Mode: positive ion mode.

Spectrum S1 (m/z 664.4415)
large (above 50% of base peak): 165.1275 [C11H17O+]
medium (10-50%): 67.0551 [C5H7+], 79.0550 [C6H7+], 81.0706 [C6H9+], 91.0548 [C7H7+], 93.0705 [C7H9+], 95.0861 [C7H11+], 105.0704 [C8H9+], 107.0859 [C8H11+], 119.0859 [C9H11+], 121.1014 [C9H13+], 137.0961 [C9H13O+], 147.1169 [C11H15+], 207.1380 [C13H19O2+]
Which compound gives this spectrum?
Level 4: C37H58O9 | [M+NH4]+. Energy setting: 27.5.

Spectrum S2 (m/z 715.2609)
large (above 50% of base peak): 146.0601 [C9H8NO+], 385.1393 [C20H21N2O6+]
medium (10-50%): 120.0811 [C8H10N+], 148.0757 [C9H10NO+], 190.0500 [C10H8NO3+], 227.1178 [C14H15N2O+], 253.1337 [C16H17N2O+], 281.1285 [C17H17N2O2+], 287.1390 [C16H19N2O3+], 420.1912 [C21H28N2O7+•], 432.1919 [C25H26N3O4+], 458.1716 [C26H24N3O5+], 671.2708, 697.2500
Identity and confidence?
Likely formula C37H38N4O11 ([M+H]+, ion C37H39N4O11+). Class: Tetrapyrroles and derivatives. (p = 0.98). Energy setting: 27.5.
Chance of each structure for C37H38N4O11 [M+H]+: C=CC1=C(C)C(=Cc2[nH]c(C3c4[nH]c(Cc5[nH]c(C=O)c(C)c5CCOC(=O)CC(=O)O)c(C)c4C(=O)C3C(=O)O)c(CCC(=O)O)c2C)NC1=O (in silico) 0.18; not listed 0.82

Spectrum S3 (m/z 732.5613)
large (above 50% of base peak): 60.0453 [C2H6NO+], 552.4987 [C34H66NO4+]
medium (10-50%): 67.0550 [C5H7+], 69.0706 [C5H9+], 81.0706 [C6H9+], 95.0860 [C7H11+], 262.2531 [C18H32N+], 280.2635 [C18H34NO+], 534.4884 [C34H64NO3+], 570.5091 [C34H68NO5+]
small (below 10%): 55.0551 [C4H7+], 79.0549 [C6H7+], 93.0705 [C7H9+], 298.2740 [C18H36NO2+]
What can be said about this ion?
Likely formula C40H77NO10 ([M+H]+, ion C40H78NO10+). Class: Sphingolipids. (p = 0.97). Energy setting: 27.5.

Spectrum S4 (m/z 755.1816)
large (above 50% of base peak): 287.0550 [C15H11O6+], 419.0763 [C23H15O8+]
medium (10-50%): 83.0498 [C5H7O+], 85.0291 [C4H5O2+], 121.0287 [C7H5O2+], 257.0446 [C14H9O5+], 391.0811 [C22H15O7+], 447.0712 [C24H15O9+], 609.1239 [C30H25O14+]
small (below 10%): 55.0551 [C4H7+], 70.0659, 111.0444 [C6H7O2+], 129.0549 [C6H9O3+], 163.0390 [C9H7O3+]
Which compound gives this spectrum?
Likely formula C36H34O18 ([M+H]+, ion C36H35O18+). (p = 0.81). Energy setting: 27.5.

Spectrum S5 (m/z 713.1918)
large (above 50% of base peak): 303.0498 [C15H11O7+]
medium (10-50%): 73.0292 [C3H5O2+], 97.0290 [C5H5O2+], 449.1079 [C21H21O11+]
small (below 10%): 57.0344, 69.0343 [C4H5O+], 85.0290 [C4H5O2+], 115.0393 [C5H7O3+], 133.0496, 229.0497, 435.0929 [C20H19O11+]
What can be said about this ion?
Likely formula C31H36O19 ([M+H]+, ion C31H37O19+). Class: Flavonoids. (p = 0.99). Energy setting: 27.5.

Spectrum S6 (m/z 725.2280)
large (above 50% of base peak): 287.0550 [C15H11O6+]
medium (10-50%): 71.0500 [C4H7O+], 85.0291 [C4H5O2+], 129.0548 [C6H9O3+], 433.1132 [C21H21O10+]
small (below 10%): 57.0344 [C3H5O+], 73.0292 [C3H5O2+], 83.0499 [C5H7O+], 111.0445 [C6H7O2+], 163.0603, 299.0555, 329.0656 [C17H13O7+], 397.0917 [C21H17O8+], 415.1028
What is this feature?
Likely formula C33H40O18 ([M+H]+, ion C33H41O18+). Class: Flavonoids. (p = 0.99). Energy setting: 27.5.
Chance of each structure for C33H40O18 [M+H]+: Kaempferol-3-Rhamnoside-4''-Rhamnoside-7-Rhamnoside, CC1OC(Oc2cc(O)c3c(=O)c(OC4OC(C)C(OC5OC(C)C(O)C(O)C5O)C(O)C4O)c(-c4ccc(O)cc4)oc3c2)C(O)C(O)C1O 0.05; CC1OC(OC2C(C)OC(Oc3c(-c4ccc(O)cc4)oc4cc(O)cc(O)c4c3=O)C(OC3OC(C)C(O)C(O)C3O)C2O)C(O)C(O)C1O (in silico) 0.05; CC1OC(Oc2cc(O)c3c(=O)c(OC4OC(C)C(O)C(O)C4OC4OC(C)C(O)C(O)C4O)c(-c4ccc(O)cc4)oc3c2)C(O)C(O)C1O 0.04; not listed 0.86

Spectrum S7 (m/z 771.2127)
large (above 50% of base peak): 177.0547 [C10H9O3+]
medium (10-50%): 117.0338 [C8H5O+], 145.0285 [C9H5O2+], 287.0550 [C15H11O6+]
small (below 10%): 81.0342, 89.0392 [C7H5+], 149.0598 [C9H9O2+], 321.0970 [C16H17O7+], 339.1076
Best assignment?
Composition C37H39O18+; not identified further. Class: Flavonoids. (p = 0.99). Energy setting: 27.5.

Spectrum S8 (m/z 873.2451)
large (above 50% of base peak): 147.0441 [C9H7O2+]
medium (10-50%): 119.0495 [C8H7O+], 287.0550 [C15H11O6+]
small (below 10%): 91.0548, 165.0548 [C9H9O3+], 291.0863 [C15H15O6+], 309.0968 [C15H17O7+]
What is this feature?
Tentative: camellikaempferoside A (C41H44O21, [M+H]+), CC1OC(OCC2OC(Oc3c(-c4ccc(O)cc4)oc4cc(O)cc(O)c4c3=O)C(OC(=O)C=Cc3ccc(O)cc3)C(OC3OCC(O)C(O)C3O)C2O)C(O)C(O)C1O, or a close isomer. Compound class: Flavonoids. Energy setting: 27.5.

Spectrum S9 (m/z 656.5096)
large (above 50% of base peak): 67.0551 [C5H7+], 69.0707 [C5H9+], 311.2581 [C19H35O3+]
medium (10-50%): 55.0551 [C4H7+], 57.0708 [C4H9+], 81.0706 [C6H9+], 83.0862 [C6H11+], 97.1017 [C7H13+], 107.0858 [C8H11+], 109.1015 [C8H13+], 229.1434 [C12H21O4+], 465.3576 [C28H49O5+], 505.3880, 585.4503
Which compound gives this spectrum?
Likely formula C37H66O8 ([M+NH4]+, ion C37H70NO8+). Class: Fatty Acyls. (p = 0.98). Energy setting: 27.5.

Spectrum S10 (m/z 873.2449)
large (above 50% of base peak): 147.0440 [C9H7O2+]
medium (10-50%): 91.0548 [C7H7+], 119.0494 [C8H7O+], 287.0548 [C15H11O6+]
What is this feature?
camellikaempferoside A, CC1OC(OCC2OC(Oc3c(-c4ccc(O)cc4)oc4cc(O)cc(O)c4c3=O)C(OC(=O)C=Cc3ccc(O)cc3)C(OC3OCC(O)C(O)C3O)C2O)C(O)C(O)C1O or a close isomer (C41H44O21, [M+H]+). Class: Flavonoids. (p = 0.93). Energy setting: 27.5.
Chance of each structure for C41H44O21 [M+H]+: camellikaempferoside A, CC1OC(OCC2OC(Oc3c(-c4ccc(O)cc4)oc4cc(O)cc(O)c4c3=O)C(OC(=O)C=Cc3ccc(O)cc3)C(OC3OCC(O)C(O)C3O)C2O)C(O)C(O)C1O 0.11; CC1OC(Oc2cc(O)c3c(=O)c(OC4OCC(O)C(O)C4OC4OC(COC(=O)C=Cc5ccc(O)cc5)C(O)C(O)C4O)c(-c4ccc(O)cc4)oc3c2)C(O)C(O)C1O 0.09; CC1OC(OC2C(Oc3c(-c4ccc(O)cc4)oc4cc(OC5OC(CO)C(O)C5O)cc(O)c4c3=O)OC(CO)C(O)C2OC(=O)C=Cc2ccc(O)cc2)C(O)C(O)C1O (in silico) 0.07; not listed 0.73

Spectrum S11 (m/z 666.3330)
large (above 50% of base peak): 81.0706 [C6H9+], 95.0861 [C7H11+], 105.0703 [C8H9+], 107.0859 [C8H11+], 203.1796 [C15H23+]
medium (10-50%): 67.0550 [C5H7+], 85.0291 [C4H5O2+], 93.0705 [C7H9+], 105.0187 [C3H5O4+], 109.1016 [C8H13+], 119.0859 [C9H11+], 127.0392 [C6H7O3+], 133.1013 [C10H13+], 147.1168 [C11H15+]
Which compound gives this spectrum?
Likely formula C30H48O15 ([M+NH4]+, ion C30H52NO15+). (p = 0.98). Energy setting: 27.5.

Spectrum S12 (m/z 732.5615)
large (above 50% of base peak): 60.0453 [C2H6NO+], 552.4987 [C34H66NO4+]
medium (10-50%): 55.0551 [C4H7+], 67.0551 [C5H7+], 69.0707 [C5H9+], 79.0549 [C6H7+], 81.0706 [C6H9+], 91.0549 [C7H7+], 95.0861 [C7H11+], 262.2530 [C18H32N+], 280.2636 [C18H34NO+], 534.4871, 570.5091 [C34H68NO5+]
small (below 10%): 83.0861 [C6H11+]
Which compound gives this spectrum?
Likely formula C40H77NO10 ([M+H]+, ion C40H78NO10+). Class: Sphingolipids. (p = 0.96). Energy setting: 27.5.

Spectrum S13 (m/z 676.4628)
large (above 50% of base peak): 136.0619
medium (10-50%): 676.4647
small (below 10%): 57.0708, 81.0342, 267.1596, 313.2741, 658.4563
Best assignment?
Unknown. Energy setting: 27.5.

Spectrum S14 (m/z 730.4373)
large (above 50% of base peak): 67.0551 [C5H7+], 79.0549 [C6H7+], 81.0706 [C6H9+], 91.0548 [C7H7+], 93.0705 [C7H9+], 107.0860 [C8H11+], 117.0703 [C9H9+], 135.0806 [C9H11O+], 255.1229 [C13H19O5+], 273.1332 [C13H21O6+], 335.2578, 515.3365
medium (10-50%): 95.0861 [C7H11+], 163.0756 [C10H11O2+]
Best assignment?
Likely formula C37H60O13 ([M+NH4]+, ion C37H64NO13+). (p = 0.90). Energy setting: 27.5.

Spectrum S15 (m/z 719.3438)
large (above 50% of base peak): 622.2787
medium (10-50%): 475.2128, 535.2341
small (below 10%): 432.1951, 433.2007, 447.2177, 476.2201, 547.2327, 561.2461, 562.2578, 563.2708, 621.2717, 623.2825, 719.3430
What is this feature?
Unassigned. Energy setting: 27.5.

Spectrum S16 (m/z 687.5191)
large (above 50% of base peak): 317.2477 [C21H33O2+], 335.2580 [C21H35O3+]
medium (10-50%): 67.0551 [C5H7+], 69.0707 [C5H9+], 79.0549 [C6H7+], 81.0706 [C6H9+], 93.0704 [C7H9+], 95.0862 [C7H11+], 105.0703 [C8H9+], 107.0860 [C8H11+], 109.0652 [C7H9O+], 165.1276 [C11H17O+], 289.2524 [C20H33O+], 669.5090 [C42H69O6+]
Which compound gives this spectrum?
Ion formula probably C42H71O7+. (p = 0.61). Energy setting: 27.5.

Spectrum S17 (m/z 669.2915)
large (above 50% of base peak): 669.2919 [precursor]
medium (10-50%): 563.2284 [C30H33N3O8+•]
small (below 10%): 393.2070 [C25H29O4+], 419.1866, 421.2034 [C27H25N4O+], 448.1873 [C25H26N3O5+], 449.1983, 507.2430 [C36H31N2O+], 535.2353, 549.2488 [C32H37O8+], 577.2416 [C31H35N3O8+•], 595.2565 [C34H35N4O6+], 609.2725 [C35H37N4O6+], 623.2485
Which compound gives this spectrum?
Likely formula C37H40N4O8 ([M+H]+, ion C37H41N4O8+). Class: Tetrapyrroles and derivatives. (p = 0.96). Energy setting: 27.5.

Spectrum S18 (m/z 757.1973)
large (above 50% of base peak): 163.0390 [C9H7O3+]
medium (10-50%): 135.0441 [C8H7O2+], 145.0284 [C9H5O2+], 287.0549 [C15H11O6+]
small (below 10%): 81.0342, 89.0391 [C7H5+], 117.0338 [C8H5O+], 181.0496, 307.0812
Identity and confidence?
Composition C36H37O18+; not identified further. Class: Flavonoids. (p = 0.99). Energy setting: 27.5.

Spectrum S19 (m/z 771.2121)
large (above 50% of base peak): 177.0547 [C10H9O3+]
medium (10-50%): 117.0338 [C8H5O+], 145.0284 [C9H5O2+], 287.0549 [C15H11O6+]
small (below 10%): 81.0341, 89.0391 [C7H5+], 149.0598 [C9H9O2+], 321.0970 [C16H17O7+], 339.1075
What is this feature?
Composition C37H39O18+; not identified further. Class: Flavonoids. (p = 0.99). Energy setting: 27.5.

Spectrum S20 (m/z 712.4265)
large (above 50% of base peak): 135.0805 [C9H11O+], 163.0755 [C10H11O2+], 199.0965 [C10H15O4+], 255.1227 [C13H19O5+], 335.2580 [C21H35O3+]
medium (10-50%): 67.0550 [C5H7+], 79.0549 [C6H7+], 81.0705 [C6H9+], 91.0548 [C7H7+], 93.0704 [C7H9+], 95.0860 [C7H11+], 107.0859 [C8H11+], 117.0702 [C9H9+], 515.3369 [C31H47O6+]
Which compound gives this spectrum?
Likely formula C37H58O12 ([M+NH4]+, ion C37H62NO12+). (p = 0.94). Energy setting: 27.5.

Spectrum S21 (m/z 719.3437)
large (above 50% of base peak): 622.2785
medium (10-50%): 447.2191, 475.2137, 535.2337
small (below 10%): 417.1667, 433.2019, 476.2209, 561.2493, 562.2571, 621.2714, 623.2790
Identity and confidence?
Unknown. Energy setting: 27.5.

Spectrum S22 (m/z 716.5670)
large (above 50% of base peak): 536.5040 [C34H66NO3+]
medium (10-50%): 60.0453 [C2H6NO+], 67.0551 [C5H7+], 69.0707 [C5H9+], 79.0550 [C6H7+], 81.0706 [C6H9+], 93.0705 [C7H9+], 95.0861 [C7H11+], 121.1014 [C9H13+], 264.2684 [C18H34N+], 282.2790 [C18H36NO+], 554.5144 [C34H68NO4+]
small (below 10%): 55.0552 [C4H7+], 83.0861 [C6H11+]
Annotation?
Composition C40H78NO9+; not identified further. Class: Sphingolipids. (p = 0.99). Energy setting: 27.5.

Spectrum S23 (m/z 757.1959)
large (above 50% of base peak): 163.0391 [C9H7O3+]
medium (10-50%): 135.0442 [C8H7O2+], 145.0285 [C9H5O2+], 287.0550 [C15H11O6+]
small (below 10%): 89.0392 [C7H5+], 117.0338 [C8H5O+], 181.0496, 307.0813
What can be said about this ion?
Composition C36H37O18+; not identified further. Class: Flavonoids. (p = 0.99). Energy setting: 27.5.

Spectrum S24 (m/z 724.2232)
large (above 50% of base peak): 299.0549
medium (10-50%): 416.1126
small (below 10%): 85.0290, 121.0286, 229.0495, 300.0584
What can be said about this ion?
No confident match or formula. Energy setting: 27.5.

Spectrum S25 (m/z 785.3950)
large (above 50% of base peak): 443.2792 [C27H39O5+], 461.2896 [C27H41O6+]
medium (10-50%): 61.0293 [C2H5O2+], 67.0551 [C5H7+], 79.0549 [C6H7+], 81.0705 [C6H9+], 85.0290 [C4H5O2+], 91.0548 [C7H7+], 93.0704 [C7H9+], 105.0703 [C8H9+], 129.0700 [C10H9+], 131.0857 [C10H11+], 351.2317, 369.2427 [C24H33O3+]
What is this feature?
Composition C39H61O16+; not identified further. (p = 0.99). Energy setting: 27.5.

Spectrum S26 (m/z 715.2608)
large (above 50% of base peak): 146.0601 [C9H8NO+], 385.1393 [C20H21N2O6+]
medium (10-50%): 120.0811 [C8H10N+], 148.0758 [C9H10NO+], 190.0500 [C10H8NO3+], 227.1179 [C14H15N2O+], 253.1336 [C16H17N2O+], 281.1288 [C17H17N2O2+], 287.1391 [C16H19N2O3+], 420.1916, 432.1920 [C25H26N3O4+], 458.1712 [C26H24N3O5+], 671.2712 [C36H39N4O9+], 697.2501 [C37H37N4O10+]
Identity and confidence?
Likely formula C37H38N4O11 ([M+H]+, ion C37H39N4O11+). Class: Tetrapyrroles and derivatives. (p = 0.98). Energy setting: 27.5.
Chance of each structure for C37H38N4O11 [M+H]+: C=CC1=C(C)C(=Cc2[nH]c(C3c4[nH]c(Cc5[nH]c(C=O)c(C)c5CCOC(=O)CC(=O)O)c(C)c4C(=O)C3C(=O)O)c(CCC(=O)O)c2C)NC1=O (in silico) 0.18; not listed 0.82

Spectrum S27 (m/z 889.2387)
large (above 50% of base peak): 163.0390 [C9H7O3+]
medium (10-50%): 135.0441 [C8H7O2+], 287.0549 [C15H11O6+]
small (below 10%): 89.0391 [C7H5+], 117.0337 [C8H5O+], 145.0285 [C9H5O2+], 181.0495 [C9H9O4+], 307.0808, 325.0921 [C15H17O8+]
Which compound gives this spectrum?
Composition C41H45O22+; not identified further. Class: Flavonoids. (p = 0.99). Energy setting: 27.5.

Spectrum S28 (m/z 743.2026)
large (above 50% of base peak): 303.0499 [C15H11O7+]
small (below 10%): 73.0292 [C3H5O2+], 85.0290 [C4H5O2+], 229.0494, 449.1077 [C21H21O11+]
Which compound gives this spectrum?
Composition C32H39O20+; not identified further. Class: Flavonoids. (p = 1.00). Energy setting: 27.5.

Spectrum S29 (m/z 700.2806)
large (above 50% of base peak): 137.0597 [C8H9O2+], 175.0754 [C11H11O2+]
medium (10-50%): 160.0518 [C10H8O2+•], 187.0753 [C12H11O2+], 205.0860 [C12H13O3+], 235.0964 [C13H15O4+], 341.1380
small (below 10%): 85.0290 [C4H5O2+], 115.0545 [C9H7+], 129.0699 [C10H9+], 143.0492 [C10H7O+], 189.0907 [C12H13O2+], 291.1012, 323.1274
Identity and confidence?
Putatively Pinoresinol diglucoside (C32H42O16, [M+NH4]+): c1c(C2OCC3C(c4ccc(OC5OC(CO)C(O)C(O)C5O)c(OC)c4)OCC23)ccc(OC2OC(CO)C(O)C(O)C2O)c1OC Stereochemistry is not determined. Compound class: Lignan glycosides. Energy setting: 27.5.

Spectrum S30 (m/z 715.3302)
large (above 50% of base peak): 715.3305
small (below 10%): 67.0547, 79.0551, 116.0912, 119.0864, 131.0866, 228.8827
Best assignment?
Not annotated. Energy setting: 27.5.

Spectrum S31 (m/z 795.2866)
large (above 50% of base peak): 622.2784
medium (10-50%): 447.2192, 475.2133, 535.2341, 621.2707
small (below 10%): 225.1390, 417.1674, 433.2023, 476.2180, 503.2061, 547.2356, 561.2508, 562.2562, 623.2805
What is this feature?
No annotation. Energy setting: 27.5.

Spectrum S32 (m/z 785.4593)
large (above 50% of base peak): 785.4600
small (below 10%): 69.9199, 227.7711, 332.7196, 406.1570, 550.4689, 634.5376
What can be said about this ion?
Unassigned. Energy setting: 27.5.

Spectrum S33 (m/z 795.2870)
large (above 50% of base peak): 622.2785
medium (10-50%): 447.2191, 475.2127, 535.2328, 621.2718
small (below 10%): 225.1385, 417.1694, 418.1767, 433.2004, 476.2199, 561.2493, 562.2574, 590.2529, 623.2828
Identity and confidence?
No confident match or formula. Energy setting: 27.5.

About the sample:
Species named by the depositors: Raphanus sativus
MS platform: Q Exactive
Title: Reference metabolome of Raphanus sativus, several tissues, redundant spectra removed
